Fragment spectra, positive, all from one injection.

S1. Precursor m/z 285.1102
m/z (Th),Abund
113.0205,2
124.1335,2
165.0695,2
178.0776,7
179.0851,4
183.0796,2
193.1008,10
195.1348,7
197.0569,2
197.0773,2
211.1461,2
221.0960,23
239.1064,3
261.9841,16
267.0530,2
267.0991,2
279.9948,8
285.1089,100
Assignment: Unknown. Observed at 2.9 min.

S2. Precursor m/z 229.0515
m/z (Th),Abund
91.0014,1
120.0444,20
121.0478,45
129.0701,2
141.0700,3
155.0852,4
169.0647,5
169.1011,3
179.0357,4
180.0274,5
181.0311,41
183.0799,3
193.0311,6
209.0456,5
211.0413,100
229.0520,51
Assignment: No confident match or formula. Observed at 2.9 min.

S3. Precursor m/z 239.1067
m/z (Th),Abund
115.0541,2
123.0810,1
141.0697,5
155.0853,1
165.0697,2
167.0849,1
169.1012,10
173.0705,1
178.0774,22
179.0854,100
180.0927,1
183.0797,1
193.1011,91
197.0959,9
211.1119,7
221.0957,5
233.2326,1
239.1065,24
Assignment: Composition C16H15O2+; not identified further. Observed at 2.5 min.
Assigned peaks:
m/z 239.1065 C16H15O2+ (precursor)
m/z 221.0957 C16H13O+
m/z 211.1119 C15H15O+
m/z 197.0959 C14H13O+
m/z 193.1011 C15H13+
m/z 179.0854 C14H11+
m/z 178.0774 C14H10+•
m/z 169.1012 C13H13+
m/z 141.0697 C11H9+

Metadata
Species: Pseudomonas
Instrument: Q Exactive
Fraction: 3
Dataset: Fractions Pseudomonas
